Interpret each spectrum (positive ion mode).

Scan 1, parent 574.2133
123.044 -> I=28;
136.076 -> I=275 C8H10NO+;
147.044 -> I=22;
165.054 -> I=451 C9H9O3+;
177.054 -> I=271 C10H9O3+;
182.081 -> I=999 C9H12NO3+;
195.065 -> I=175 C10H11O4+
Call: Tentative composition C25H36NO14+. RT = 1.9 min

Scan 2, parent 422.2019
70.948 -> I=21;
119.049 -> I=75 C8H7O+;
151.075 -> I=117 C9H11O2+;
161.059 -> I=109 C10H9O2+;
179.070 -> I=999 C10H11O3+;
197.081 -> I=131 C10H13O4+;
316.211 -> I=32
Call: C18H32NO10+; most likely C18H28O10 as [M+NH4]+. No structure assigned. RT = 2.0 min

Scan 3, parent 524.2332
86.097 -> I=398 C5H12N+;
99.862 -> I=30;
127.922 -> I=31;
132.102 -> I=999 C6H14NO2+;
134.097 -> I=31;
177.054 -> I=748 C10H9O3+;
182.080 -> I=32;
195.065 -> I=570 C10H11O4+
Call: The ion is C22H38NO13+. Another ion of the same compound would help confirm this. RT = 2.2 min

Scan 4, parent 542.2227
119.049 -> I=98 C8H7O+;
120.081 -> I=492 C8H10N+;
149.060 -> I=23;
151.075 -> I=107 C9H11O2+;
161.059 -> I=135 C10H9O2+;
166.086 -> I=899 C9H12NO2+;
179.070 -> I=999 C10H11O3+;
197.081 -> I=65 C10H13O4+
Call: Tentative composition C25H36NO12+. RT = 2.5 min

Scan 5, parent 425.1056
120.989 -> I=16;
159.044 -> I=9;
171.041 -> I=14;
185.042 -> I=118 C6H10NaO5+;
189.052 -> I=8;
199.036 -> I=382 C10H8NaO3+;
203.053 -> I=27 C6H12NaO6+;
217.047 -> I=328 C10H10NaO4+;
245.042 -> I=307 C11H10NaO5+;
263.052 -> I=313 C11H12NaO6+;
281.099 -> I=16;
379.099 -> I=270 C16H20NaO9+ loss of CH2O2;
384.098 -> I=13;
425.105 -> I=999 C17H22NaO11+ precursor
Call: Level 3: related to the [M+Na]+ ion of Geniposide, COC(=O)C1=COC(OC2OC(CO)C(O)C(O)C2O)C2C(CO)=CCC12, with +O -H2 (+13.9793 Da). Likely C17H22O11, observed as [M+Na]+. The formula is firmer than the structure. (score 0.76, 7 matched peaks). RT = 3.3 min

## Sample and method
Organism or sample type: Rotheca myricoides
Mass spectrometer: Orbitrap Fusion
Study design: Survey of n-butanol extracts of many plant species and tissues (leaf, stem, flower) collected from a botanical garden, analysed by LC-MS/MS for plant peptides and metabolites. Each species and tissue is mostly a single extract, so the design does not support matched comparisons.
Material: flower
Setting: botanical garden, adult live plants
Dataset: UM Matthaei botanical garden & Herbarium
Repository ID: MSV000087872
